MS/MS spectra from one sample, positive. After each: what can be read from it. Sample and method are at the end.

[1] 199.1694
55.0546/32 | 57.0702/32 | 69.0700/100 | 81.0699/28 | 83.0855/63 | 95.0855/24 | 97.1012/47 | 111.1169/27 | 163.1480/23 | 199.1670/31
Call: The ion is C12H23O2+. Retention time: 0.1 min.
Assigned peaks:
m/z 199.1670 C12H23O2+ (precursor)
m/z 163.1480 C12H19+ loss of 2 H2O
m/z 111.1169 C8H15+ loss of C4H8O2
m/z 97.1012 C7H13+ loss of C5H10O2
m/z 95.0855 C7H11+ loss of C5H12O2
m/z 83.0855 C6H11+ loss of C6H12O2
m/z 81.0699 C6H9+ loss of C6H14O2
m/z 69.0700 C5H9+ loss of C7H14O2
m/z 57.0702 C4H9+ loss of C8H14O2
m/z 55.0546 C4H7+ loss of C8H16O2

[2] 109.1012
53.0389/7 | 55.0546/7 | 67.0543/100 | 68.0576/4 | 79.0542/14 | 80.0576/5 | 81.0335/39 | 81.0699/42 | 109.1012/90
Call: The ion is C8H13+. Retention time: 0.1 min.
Assigned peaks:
m/z 109.1012 C8H13+ (precursor)
m/z 81.0699 C6H9+ loss of C2H4
m/z 79.0542 C6H7+ loss of C2H6
m/z 67.0543 C5H7+ loss of C3H6
m/z 55.0546 C4H7+ loss of C4H6
m/z 53.0389 C4H5+ loss of C4H8

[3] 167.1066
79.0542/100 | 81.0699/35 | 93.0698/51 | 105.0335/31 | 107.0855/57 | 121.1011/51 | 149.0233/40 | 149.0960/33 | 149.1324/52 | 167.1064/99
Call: The ion is C10H15O2+. Retention time: 0.1 min.
Assigned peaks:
m/z 167.1064 C10H15O2+ (precursor)
m/z 149.0960 C10H13O+ loss of H2O
m/z 121.1011 C9H13+ loss of CH2O2
m/z 107.0855 C8H11+ loss of C2H4O2
m/z 105.0335 C7H5O+ loss of C3H10O
m/z 93.0698 C7H9+ loss of C3H6O2
m/z 81.0699 C6H9+ loss of C4H6O2
m/z 79.0542 C6H7+ loss of C4H8O2

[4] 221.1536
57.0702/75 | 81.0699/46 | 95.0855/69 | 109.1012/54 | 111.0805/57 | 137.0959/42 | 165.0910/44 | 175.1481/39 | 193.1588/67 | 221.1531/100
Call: The ion is C14H21O2+. Retention time: 0.1 min.
Assigned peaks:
m/z 221.1531 C14H21O2+ (precursor)
m/z 193.1588 C13H21O+ loss of CO
m/z 175.1481 C13H19+ loss of CH2O2
m/z 165.0910 C10H13O2+ loss of C4H8
m/z 137.0959 C9H13O+ loss of C5H8O
m/z 111.0805 C7H11O+ loss of C7H10O
m/z 109.1012 C8H13+ loss of C6H8O2
m/z 95.0855 C7H11+ loss of C7H10O2
m/z 81.0699 C6H9+ loss of C8H12O2
m/z 57.0702 C4H9+ loss of C10H12O2

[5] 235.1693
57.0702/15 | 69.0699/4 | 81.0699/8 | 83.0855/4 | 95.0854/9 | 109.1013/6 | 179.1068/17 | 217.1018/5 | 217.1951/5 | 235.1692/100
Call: Likely formula C15H22O2 ([M+H]+, ion C15H23O2+). Retention time: 0.1 min.
Assigned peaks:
m/z 235.1692 C15H23O2+ (precursor)
m/z 179.1068 C11H15O2+ loss of C4H8
m/z 109.1013 C8H13+ loss of C7H10O2
m/z 95.0854 C7H11+ loss of C8H12O2
m/z 83.0855 C6H11+ loss of C9H12O2
m/z 81.0699 C6H9+ loss of C9H14O2
m/z 69.0699 C5H9+ loss of C10H14O2
m/z 57.0702 C4H9+ loss of C11H14O2
Candidates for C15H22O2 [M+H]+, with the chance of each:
3,5-Ditert-butyl-4-hydroxybenzaldehyde, CC(C)(C)c1cc(C=O)cc(C(C)(C)C)c1O (11%)
3,5-Di-tert-butylsalicylaldehyde, CC(C)(C)c1cc(C=O)c(O)c(C(C)(C)C)c1 (11%)
3,5-Di-tert-butylbenzoic acid, CC(C)(C)c1cc(C(=O)O)cc(C(C)(C)C)c1 (4%)
other (74%)

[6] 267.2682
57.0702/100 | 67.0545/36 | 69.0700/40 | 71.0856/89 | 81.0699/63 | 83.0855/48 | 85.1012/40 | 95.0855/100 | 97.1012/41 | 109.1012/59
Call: The ion is C18H35O+. Retention time: 0.1 min.
Assigned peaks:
m/z 109.1012 C8H13+ loss of C10H22O
m/z 97.1012 C7H13+ loss of C11H22O
m/z 95.0855 C7H11+ loss of C11H24O
m/z 85.1012 C6H13+ loss of C12H22O
m/z 83.0855 C6H11+ loss of C12H24O
m/z 81.0699 C6H9+ loss of C12H26O
m/z 71.0856 C5H11+ loss of C13H24O
m/z 69.0700 C5H9+ loss of C13H26O
m/z 67.0545 C5H7+
m/z 57.0702 C4H9+
Candidates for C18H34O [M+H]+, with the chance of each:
octadec-1-yn-3-ol, C#CC(O)CCCCCCCCCCCCCCC (5%)
octadec-1-en-5-one, C=CCCC(=O)CCCCCCCCCCCCC (5%)
octadec-17-en-6-one, C=CCCCCCCCCCCC(=O)CCCCC (4%)
other (86%)

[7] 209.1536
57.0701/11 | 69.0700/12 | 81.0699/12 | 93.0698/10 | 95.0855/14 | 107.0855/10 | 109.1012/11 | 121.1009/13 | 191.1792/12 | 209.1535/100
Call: The ion is C13H21O2+. Retention time: 0.1 min.
Assigned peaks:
m/z 209.1535 C13H21O2+ (precursor)
m/z 121.1009 C9H13+ loss of C4H8O2
m/z 109.1012 C8H13+ loss of C5H8O2
m/z 107.0855 C8H11+ loss of C5H10O2
m/z 95.0855 C7H11+ loss of C6H10O2
m/z 93.0698 C7H9+ loss of C6H12O2
m/z 81.0699 C6H9+ loss of C7H12O2
m/z 69.0700 C5H9+ loss of C8H12O2
m/z 57.0701 C4H9+ loss of C9H12O2

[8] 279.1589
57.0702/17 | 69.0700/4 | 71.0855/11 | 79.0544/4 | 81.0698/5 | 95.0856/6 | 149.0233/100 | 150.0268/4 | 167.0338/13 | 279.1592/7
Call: Likely formula C16H22O4 ([M+H]+, ion C16H23O4+). Likely class: Benzene and substituted derivatives. Retention time: 0.1 min.
Assigned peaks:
m/z 279.1592 C16H23O4+ (precursor)
m/z 167.0338 C8H7O4+ loss of C8H16
m/z 149.0233 C8H5O3+ loss of C8H18O
m/z 95.0856 C7H11+ loss of C9H12O4
m/z 81.0698 C6H9+ loss of C10H14O4
m/z 79.0544 C6H7+
m/z 71.0855 C5H11+
m/z 69.0700 C5H9+
m/z 57.0702 C4H9+
Candidates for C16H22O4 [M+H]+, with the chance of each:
2-O-pentan-2-yl 1-O-propyl benzene-1,2-dicarboxylate, CCCOC(=O)c1ccccc1C(=O)OC(C)CCC (4%)
Dibutyl phthalate, CCCCOC(=O)c1ccccc1C(=O)OCCCC (4%)
Diisobutyl phthalate, CC(C)COC(=O)c1ccccc1C(=O)OCC(C)C (3%)
other (89%)

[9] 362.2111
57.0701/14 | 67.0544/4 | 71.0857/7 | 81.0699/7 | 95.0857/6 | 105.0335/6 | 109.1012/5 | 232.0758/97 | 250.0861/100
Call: [M+H]+, C24H27NO2, c1ccccc1C(=C(C#N)C(=O)OCC(CC)CCCC)c1ccccc1, Octocrylene [level 2]. Class: Benzenoids > Benzene and substituted derivatives. Retention time: 0.1 min.
Assigned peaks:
m/z 250.0861 C16H12NO2+ loss of C8H16
m/z 232.0758 C16H10NO+ loss of C8H18O
m/z 105.0335 C7H5O+
m/z 71.0857 C5H11+
m/z 57.0701 C4H9+

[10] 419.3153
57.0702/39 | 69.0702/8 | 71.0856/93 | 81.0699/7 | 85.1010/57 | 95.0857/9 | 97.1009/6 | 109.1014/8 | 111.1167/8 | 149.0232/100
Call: The ion is C26H43O4+. Likely class: Benzene and substituted derivatives. Retention time: 0.1 min.
Assigned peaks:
m/z 149.0232 C8H5O3+
m/z 111.1167 C8H15+
m/z 109.1014 C8H13+
m/z 97.1009 C7H13+
m/z 95.0857 C7H11+
m/z 85.1010 C6H13+
m/z 81.0699 C6H9+
m/z 71.0856 C5H11+
m/z 69.0702 C5H9+
m/z 57.0702 C4H9+

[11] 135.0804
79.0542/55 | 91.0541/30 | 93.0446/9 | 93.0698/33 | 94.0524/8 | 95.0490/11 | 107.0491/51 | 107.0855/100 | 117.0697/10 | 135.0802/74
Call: The ion is C9H11O+. Retention time: 0.2 min.
Assigned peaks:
m/z 135.0802 C9H11O+ (precursor)
m/z 117.0697 C9H9+ loss of H2O
m/z 107.0855 C8H11+ loss of CO
m/z 107.0491 C7H7O+ loss of C2H4
m/z 95.0490 C6H7O+ loss of C3H4
m/z 93.0698 C7H9+ loss of C2H2O
m/z 91.0541 C7H7+ loss of C2H4O
m/z 79.0542 C6H7+ loss of C3H4O

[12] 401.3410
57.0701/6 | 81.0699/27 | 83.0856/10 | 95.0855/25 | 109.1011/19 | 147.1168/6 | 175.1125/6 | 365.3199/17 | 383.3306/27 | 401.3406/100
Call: The ion is C27H45O2+. Likely class: Steroids and steroid derivatives. Retention time: 0.2 min.
Assigned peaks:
m/z 401.3406 C27H45O2+ (precursor)
m/z 383.3306 C27H43O+ loss of H2O
m/z 365.3199 C27H41+ loss of 2 H2O
m/z 175.1125 C12H15O+
m/z 147.1168 C11H15+
m/z 109.1011 C8H13+
m/z 95.0855 C7H11+
m/z 83.0856 C6H11+
m/z 81.0699 C6H9+
m/z 57.0701 C4H9+

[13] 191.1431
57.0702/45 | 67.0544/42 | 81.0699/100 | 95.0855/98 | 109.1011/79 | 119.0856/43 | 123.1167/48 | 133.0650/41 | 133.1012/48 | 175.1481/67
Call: The ion is C13H19O+. Retention time: 0.2 min.
Assigned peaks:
m/z 133.1012 C10H13+ loss of C3H6O
m/z 133.0650 C9H9O+ loss of C4H10
m/z 123.1167 C9H15+ loss of C4H4O
m/z 119.0856 C9H11+ loss of C4H8O
m/z 109.1011 C8H13+ loss of C5H6O
m/z 95.0855 C7H11+ loss of C6H8O
m/z 81.0699 C6H9+ loss of C7H10O
m/z 67.0544 C5H7+ loss of C8H12O
m/z 57.0702 C4H9+ loss of C9H10O

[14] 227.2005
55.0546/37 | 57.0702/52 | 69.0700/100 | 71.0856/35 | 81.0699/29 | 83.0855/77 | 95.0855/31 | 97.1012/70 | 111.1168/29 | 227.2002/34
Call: The ion is C14H27O2+. Retention time: 0.2 min.
Assigned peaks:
m/z 227.2002 C14H27O2+ (precursor)
m/z 111.1168 C8H15+ loss of C6H12O2
m/z 97.1012 C7H13+ loss of C7H14O2
m/z 95.0855 C7H11+ loss of C7H16O2
m/z 83.0855 C6H11+ loss of C8H16O2
m/z 81.0699 C6H9+ loss of C8H18O2
m/z 71.0856 C5H11+ loss of C9H16O2
m/z 69.0700 C5H9+ loss of C9H18O2
m/z 57.0702 C4H9+ loss of C10H18O2
m/z 55.0546 C4H7+ loss of C10H20O2

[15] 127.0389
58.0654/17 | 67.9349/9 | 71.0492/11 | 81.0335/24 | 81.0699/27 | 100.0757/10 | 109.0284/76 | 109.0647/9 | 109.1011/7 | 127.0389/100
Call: The ion is C6H7O3+. Retention time: 0.2 min.
Assigned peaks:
m/z 127.0389 C6H7O3+ (precursor)
m/z 109.0284 C6H5O2+ loss of H2O
m/z 81.0335 C5H5O+ loss of CH2O2
m/z 71.0492 C4H7O+ loss of C2O2

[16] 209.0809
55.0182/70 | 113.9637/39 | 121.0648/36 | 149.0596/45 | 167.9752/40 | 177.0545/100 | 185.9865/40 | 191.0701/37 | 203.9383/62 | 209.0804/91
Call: The ion is C11H13O4+. Retention time: 0.2 min.
Assigned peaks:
m/z 209.0804 C11H13O4+ (precursor)
m/z 191.0701 C11H11O3+ loss of H2O
m/z 177.0545 C10H9O3+ loss of CH4O
m/z 149.0596 C9H9O2+ loss of C2H4O2
m/z 121.0648 C8H9O+ loss of C3H4O3
m/z 55.0182 C3H3O+ loss of C8H10O3
Candidates, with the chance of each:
Genipin, COC(=O)C1=COC(O)C2C(CO)=CCC12 as [M+H-H2O]+ (26%)
COC(=O)C1=COC2OCC3=CCC1C32 as [M+H]+ (11%)
other (63%)

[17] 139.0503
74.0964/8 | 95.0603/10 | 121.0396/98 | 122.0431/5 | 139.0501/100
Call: C6H6N2O2, seen as [M+H]+; assigned to Urocanic acid, O=C(O)C=Cc1cnc[nH]1. Likely class: Azoles. Retention time: 0.4 min.
Assigned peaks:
m/z 139.0501 C6H7N2O2+ (precursor)
m/z 121.0396 C6H5N2O+ loss of H2O
m/z 95.0603 C5H7N2+ loss of CO2
Candidates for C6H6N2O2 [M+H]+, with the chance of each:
Urocanic acid, O=C(O)C=Cc1cnc[nH]1 (91%)
2-(1H-pyrimidin-6-ylidene)acetic acid, O=C(O)C=C1C=CN=CN1 (4%)
other (5%)

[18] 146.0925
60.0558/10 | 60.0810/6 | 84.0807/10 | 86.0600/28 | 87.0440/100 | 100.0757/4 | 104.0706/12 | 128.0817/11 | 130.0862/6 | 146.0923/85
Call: Putatively 4-guanidinobutanoic acid (C5H11N3O2, [M+H]+): NC(N)=NCCCC(=O)O. (Organic acids and derivatives / Carboxylic acids and derivatives). Retention time: 0.4 min.
Assigned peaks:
m/z 146.0923 C5H12N3O2+ (precursor)
m/z 128.0817 C5H10N3O+ loss of H2O
m/z 104.0706 C4H10NO2+ loss of CH2N2
m/z 87.0440 C4H7O2+ loss of CH5N3
m/z 86.0600 C4H8NO+ loss of CH4N2O
m/z 60.0810 C3H10N+ loss of C2H2N2O2

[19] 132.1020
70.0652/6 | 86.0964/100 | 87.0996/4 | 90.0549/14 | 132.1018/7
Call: Likely formula C6H13NO2 ([M+H]+, ion C6H14NO2+). Likely class: Carboxylic acids and derivatives. Retention time: 0.4 min.
Assigned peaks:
m/z 132.1018 C6H14NO2+ (precursor)
m/z 90.0549 C3H8NO2+ loss of C3H6
m/z 86.0964 C5H12N+ loss of CH2O2
m/z 70.0652 C4H8N+ loss of C2H6O2
Candidates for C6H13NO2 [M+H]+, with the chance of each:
2-(propylamino)propanoic acid, CCCNC(C)C(=O)O (10%)
Leucine, CC(C)CC(N)C(=O)O (9%)
other (81%)

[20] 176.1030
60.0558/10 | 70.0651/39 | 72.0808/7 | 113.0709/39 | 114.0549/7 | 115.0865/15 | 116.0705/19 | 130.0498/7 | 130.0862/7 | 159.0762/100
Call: C6H13N3O3, [M+H]+: Citrulline or an isomer (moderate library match). NC(=O)NCCCC(N)C(=O)O. Belongs to Organic acids and derivatives / Carboxylic acids and derivatives. Retention time: 0.4 min.
Assigned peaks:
m/z 159.0762 C6H11N2O3+ loss of NH3
m/z 116.0705 C5H10NO2+ loss of CH4N2O
m/z 115.0865 C5H11N2O+ loss of CH3NO2
m/z 114.0549 C5H8NO2+ loss of CH6N2O
m/z 113.0709 C5H9N2O+ loss of CH5NO2
m/z 70.0651 C4H8N+ loss of C2H6N2O3

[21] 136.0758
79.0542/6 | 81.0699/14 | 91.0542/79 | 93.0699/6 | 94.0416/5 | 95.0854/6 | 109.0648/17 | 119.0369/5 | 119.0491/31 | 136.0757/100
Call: The ion is C8H10NO+. Retention time: 0.5 min.
Assigned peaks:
m/z 136.0757 C8H10NO+ (precursor)
m/z 119.0491 C8H7O+ loss of NH3
m/z 109.0648 C7H9O+ loss of HCN
m/z 93.0699 C7H9+ loss of HNCO
m/z 91.0542 C7H7+ loss of CH3NO
m/z 81.0699 C6H9+ loss of C2HNO
m/z 79.0542 C6H7+ loss of C2H3NO

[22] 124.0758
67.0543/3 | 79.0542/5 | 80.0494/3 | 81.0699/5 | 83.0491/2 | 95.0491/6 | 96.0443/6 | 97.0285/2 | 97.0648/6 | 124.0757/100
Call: The ion is C7H10NO+. Retention time: 0.5 min.
Assigned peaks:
m/z 124.0757 C7H10NO+ (precursor)
m/z 97.0648 C6H9O+ loss of HCN
m/z 96.0443 C5H6NO+ loss of C2H4
m/z 95.0491 C6H7O+ loss of CH3N
m/z 83.0491 C5H7O+ loss of C2H3N
m/z 81.0699 C6H9+ loss of HNCO
m/z 80.0494 C5H6N+ loss of C2H4O
m/z 79.0542 C6H7+ loss of CH3NO
m/z 67.0543 C5H7+ loss of C2H3NO

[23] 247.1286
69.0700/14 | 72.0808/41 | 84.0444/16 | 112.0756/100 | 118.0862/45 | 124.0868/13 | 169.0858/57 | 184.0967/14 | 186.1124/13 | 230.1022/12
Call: Likely formula C10H18N2O5 ([M+H]+, ion C10H19N2O5+). Likely class: Carboxylic acids and derivatives. Retention time: 0.5 min.
Assigned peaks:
m/z 230.1022 C10H16NO5+ loss of NH3
m/z 186.1124 C9H16NO3+ loss of CH3NO2
m/z 184.0967 C9H14NO3+ loss of CH5NO2
m/z 169.0858 C9H13O3+ loss of CH6N2O2
m/z 118.0862 C5H12NO2+ loss of C5H7NO3
m/z 112.0756 C6H10NO+ loss of C4H9NO4
m/z 84.0444 C4H6NO+ loss of C6H13NO4
m/z 72.0808 C4H10N+ loss of C6H9NO5
m/z 69.0700 C5H9+ loss of C5H10N2O5
Candidates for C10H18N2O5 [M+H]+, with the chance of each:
gamma-glutamylvaline, CC(C)C(NC(=O)CCC(N)C(=O)O)C(=O)O (10%)
other (90%)

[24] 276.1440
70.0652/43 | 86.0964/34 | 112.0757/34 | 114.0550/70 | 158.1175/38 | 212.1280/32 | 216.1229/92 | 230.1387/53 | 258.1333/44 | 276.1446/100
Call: The ion is C12H22NO6+. Retention time: 0.5 min.
Assigned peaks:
m/z 276.1446 C12H22NO6+ (precursor)
m/z 258.1333 C12H20NO5+ loss of H2O
m/z 230.1387 C11H20NO4+ loss of CH2O2
m/z 216.1229 C10H18NO4+ loss of C2H4O2
m/z 212.1280 C11H18NO3+ loss of CH2O2 + H2O
m/z 158.1175 C8H16NO2+ loss of C4H6O4
m/z 114.0550 C5H8NO2+ loss of C7H14O4
m/z 112.0757 C6H10NO+ loss of C6H12O5
m/z 86.0964 C5H12N+ loss of C7H10O6
m/z 70.0652 C4H8N+

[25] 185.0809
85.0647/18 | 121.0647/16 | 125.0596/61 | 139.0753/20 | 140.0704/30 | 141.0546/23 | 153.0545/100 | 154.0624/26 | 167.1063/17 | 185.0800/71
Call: Likely formula C9H12O4 ([M+H]+, ion C9H13O4+). Retention time: 0.5 min.
Assigned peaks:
m/z 185.0800 C9H13O4+ (precursor)
m/z 154.0624 C8H10O3+•
m/z 153.0545 C8H9O3+ loss of CH4O
m/z 141.0546 C7H9O3+ loss of C2H4O
m/z 139.0753 C8H11O2+ loss of CH2O2
m/z 125.0596 C7H9O2+ loss of C2H4O2
m/z 121.0647 C8H9O+ loss of CH2O2 + H2O
m/z 85.0647 C5H9O+ loss of C4H4O3
Candidates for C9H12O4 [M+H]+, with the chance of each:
3,4,5-Trimethoxyphenol, COc1cc(O)cc(OC)c1OC (17%)
2,4,5-trimethoxyphenol, COc1cc(OC)c(OC)cc1O (3%)
other (80%)

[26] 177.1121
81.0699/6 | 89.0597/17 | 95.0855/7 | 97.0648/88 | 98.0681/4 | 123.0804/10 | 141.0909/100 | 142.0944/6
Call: The ion is C8H17O4+. Retention time: 0.5 min.
Assigned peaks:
m/z 141.0909 C8H13O2+ loss of 2 H2O
m/z 123.0804 C8H11O+ loss of 3 H2O
m/z 97.0648 C6H9O+ loss of C2H8O3
m/z 95.0855 C7H11+ loss of CH6O4
m/z 89.0597 C4H9O2+ loss of C4H8O2
m/z 81.0699 C6H9+ loss of C2H8O4

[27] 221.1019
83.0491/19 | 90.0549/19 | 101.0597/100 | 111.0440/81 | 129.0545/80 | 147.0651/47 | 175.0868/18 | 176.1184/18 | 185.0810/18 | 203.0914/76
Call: The ion is C9H17O6+. Retention time: 0.5 min.
Assigned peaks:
m/z 203.0914 C9H15O5+ loss of H2O
m/z 185.0810 C9H13O4+ loss of 2 H2O
m/z 147.0651 C6H11O4+ loss of C3H6O2
m/z 129.0545 C6H9O3+ loss of C3H8O3
m/z 111.0440 C6H7O2+ loss of C3H10O4
m/z 101.0597 C5H9O2+ loss of C4H8O4
m/z 83.0491 C5H7O+ loss of C4H10O5

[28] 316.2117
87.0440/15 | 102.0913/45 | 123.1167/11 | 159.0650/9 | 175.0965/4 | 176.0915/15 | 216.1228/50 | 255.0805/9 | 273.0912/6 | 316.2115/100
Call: Likely formula C16H29NO5 ([M+H]+, ion C16H30NO5+). Retention time: 0.6 min.
Assigned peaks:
m/z 316.2115 C16H30NO5+ (precursor)
m/z 216.1228 C10H18NO4+ loss of C6H12O
m/z 176.0915 C7H14NO4+ loss of C9H16O
m/z 175.0965 C8H15O4+ loss of C8H15NO
m/z 159.0650 C7H11O4+ loss of C9H19NO
m/z 123.1167 C9H15+ loss of C7H15NO5
m/z 102.0913 C5H12NO+
m/z 87.0440 C4H7O2+
Candidates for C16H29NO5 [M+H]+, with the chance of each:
COC(=O)CCC(=O)OCCN1C(C)(C)CC(O)CC1(C)C (49%)
C=C(CC(=O)OC)OOCCN1C(C)(C)CC(O)CC1(C)C (6%)
COC(=O)CCC(=O)OCCN1C(C)(C)CCC(O)C1(C)C (3%)
other (42%)

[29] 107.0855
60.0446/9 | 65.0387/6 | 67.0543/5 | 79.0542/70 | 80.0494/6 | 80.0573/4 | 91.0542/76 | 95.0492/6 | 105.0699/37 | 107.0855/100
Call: The ion is C8H11+. Retention time: 0.6 min.
Assigned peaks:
m/z 107.0855 C8H11+ (precursor)
m/z 91.0542 C7H7+ loss of CH4
m/z 79.0542 C6H7+ loss of C2H4
m/z 67.0543 C5H7+ loss of C3H4
m/z 65.0387 C5H5+ loss of C3H6
Candidates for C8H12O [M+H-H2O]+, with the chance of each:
2,5-dimethylcyclohexa-2,4-dien-1-ol, CC1=CC=C(C)C(O)C1 (7%)
1,5-dimethylcyclohexa-2,4-dien-1-ol, CC1=CC=CC(C)(O)C1 (6%)
1,4-dimethylcyclohexa-2,4-dien-1-ol, CC1=CCC(C)(O)C=C1 (5%)
other (82%)

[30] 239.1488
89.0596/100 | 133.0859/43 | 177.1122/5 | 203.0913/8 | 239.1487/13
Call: The ion is C10H23O6+. Likely class: Organooxygen compounds. Retention time: 0.6 min.
Assigned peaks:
m/z 239.1487 C10H23O6+ (precursor)
m/z 177.1122 C8H17O4+ loss of C2H6O2
m/z 133.0859 C6H13O3+ loss of C4H10O3
m/z 89.0596 C4H9O2+ loss of C6H14O4

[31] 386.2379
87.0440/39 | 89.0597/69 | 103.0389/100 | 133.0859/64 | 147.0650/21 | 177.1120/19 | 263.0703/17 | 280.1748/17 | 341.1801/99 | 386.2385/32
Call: Likely formula C16H32O9 ([M+NH4]+, ion C16H36NO9+). Retention time: 0.6 min.
Assigned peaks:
m/z 386.2385 C16H36NO9+ (precursor)
m/z 341.1801 C14H29O9+ loss of C2H7N
m/z 280.1748 C12H26NO6+ loss of C4H10O3
m/z 177.1120 C8H17O4+
m/z 147.0650 C6H11O4+
m/z 133.0859 C6H13O3+
m/z 103.0389 C4H7O3+
m/z 89.0597 C4H9O2+
m/z 87.0440 C4H7O2+
Candidates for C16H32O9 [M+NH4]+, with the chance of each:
CCOC(=O)COCCOCCOCCOCCOCCOCCO (14%)
other (86%)

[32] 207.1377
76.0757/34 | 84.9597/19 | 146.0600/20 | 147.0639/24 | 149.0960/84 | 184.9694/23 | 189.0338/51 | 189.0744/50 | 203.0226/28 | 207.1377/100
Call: Likely formula C13H18O2 ([M+H]+, ion C13H19O2+). Retention time: 0.7 min.
Assigned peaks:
m/z 207.1377 C13H19O2+ (precursor)
m/z 149.0960 C10H13O+ loss of C3H6O

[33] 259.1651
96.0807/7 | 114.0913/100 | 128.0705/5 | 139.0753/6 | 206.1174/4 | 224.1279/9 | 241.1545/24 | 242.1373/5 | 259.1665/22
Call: The ion is C12H23N2O4+. Retention time: 0.7 min.
Assigned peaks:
m/z 259.1665 C12H23N2O4+ (precursor)
m/z 241.1545 C12H21N2O3+ loss of H2O
m/z 224.1279 C12H18NO3+ loss of H2O + NH3
m/z 206.1174 C12H16NO2+ loss of 2 H2O + NH3
m/z 139.0753 C8H11O2+ loss of C4H12N2O2
m/z 128.0705 C6H10NO2+ loss of C6H13NO2
m/z 114.0913 C6H12NO+ loss of C6H11NO3
m/z 96.0807 C6H10N+ loss of C6H13NO4

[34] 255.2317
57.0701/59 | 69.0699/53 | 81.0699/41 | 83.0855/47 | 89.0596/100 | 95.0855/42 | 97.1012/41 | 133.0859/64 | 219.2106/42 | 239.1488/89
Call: The ion is C16H31O2+. Retention time: 0.7 min.
Assigned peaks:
m/z 219.2106 C16H27+ loss of 2 H2O
m/z 97.1012 C7H13+ loss of C9H18O2
m/z 95.0855 C7H11+ loss of C9H20O2
m/z 83.0855 C6H11+ loss of C10H20O2
m/z 81.0699 C6H9+ loss of C10H22O2
m/z 69.0699 C5H9+ loss of C11H22O2
m/z 57.0701 C4H9+ loss of C12H22O2

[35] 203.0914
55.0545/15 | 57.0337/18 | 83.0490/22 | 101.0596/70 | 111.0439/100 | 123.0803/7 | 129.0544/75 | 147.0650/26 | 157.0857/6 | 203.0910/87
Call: The ion is C9H15O5+. Retention time: 0.7 min.
Assigned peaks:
m/z 203.0910 C9H15O5+ (precursor)
m/z 157.0857 C8H13O3+ loss of CH2O2
m/z 147.0650 C6H11O4+ loss of C3H4O
m/z 129.0544 C6H9O3+ loss of C3H6O2
m/z 123.0803 C8H11O+ loss of CH4O4
m/z 111.0439 C6H7O2+ loss of C3H8O3
m/z 101.0596 C5H9O2+ loss of C4H6O3
m/z 83.0490 C5H7O+ loss of C4H8O4
m/z 57.0337 C3H5O+ loss of C6H10O4
m/z 55.0545 C4H7+ loss of C5H8O5

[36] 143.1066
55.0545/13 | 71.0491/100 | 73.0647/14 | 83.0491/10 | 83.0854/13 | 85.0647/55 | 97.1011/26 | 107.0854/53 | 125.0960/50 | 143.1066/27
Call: Likely formula C8H14O2 ([M+H]+, ion C8H15O2+). Retention time: 0.7 min.
Assigned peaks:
m/z 143.1066 C8H15O2+ (precursor)
m/z 125.0960 C8H13O+ loss of H2O
m/z 107.0854 C8H11+ loss of 2 H2O
m/z 97.1011 C7H13+ loss of CH2O2
m/z 85.0647 C5H9O+ loss of C3H6O
m/z 83.0854 C6H11+ loss of C2H4O2
m/z 83.0491 C5H7O+ loss of C3H8O
m/z 73.0647 C4H9O+ loss of C4H6O
m/z 71.0491 C4H7O+ loss of C4H8O
m/z 55.0545 C4H7+ loss of C4H8O2

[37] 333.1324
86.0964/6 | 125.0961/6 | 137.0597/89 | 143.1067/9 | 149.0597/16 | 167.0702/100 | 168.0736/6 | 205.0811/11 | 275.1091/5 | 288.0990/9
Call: The ion is C18H21O6+. Retention time: 0.7 min.
Assigned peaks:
m/z 167.0702 C9H11O3+ loss of C9H10O3
m/z 149.0597 C9H9O2+ loss of C9H12O4
m/z 143.1067 C8H15O2+ loss of C10H6O4
m/z 137.0597 C8H9O2+ loss of C10H12O4
m/z 125.0961 C8H13O+

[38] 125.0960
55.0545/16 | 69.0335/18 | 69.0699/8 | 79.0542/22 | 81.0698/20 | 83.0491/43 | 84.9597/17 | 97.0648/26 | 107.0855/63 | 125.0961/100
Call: The ion is C8H13O+. Retention time: 0.7 min.
Assigned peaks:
m/z 125.0961 C8H13O+ (precursor)
m/z 107.0855 C8H11+ loss of H2O
m/z 97.0648 C6H9O+ loss of C2H4
m/z 83.0491 C5H7O+ loss of C3H6
m/z 81.0698 C6H9+ loss of C2H4O
m/z 79.0542 C6H7+ loss of C2H6O
m/z 69.0699 C5H9+ loss of C3H4O
m/z 69.0335 C4H5O+ loss of C4H8
m/z 55.0545 C4H7+ loss of C4H6O

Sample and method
Acquired on: Q Exactive
Preparation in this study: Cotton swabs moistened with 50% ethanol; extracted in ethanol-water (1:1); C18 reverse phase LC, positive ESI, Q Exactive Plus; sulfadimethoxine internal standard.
Run type: pooled QC
Method: C18 positive ESI Q Exactive Plus
Project: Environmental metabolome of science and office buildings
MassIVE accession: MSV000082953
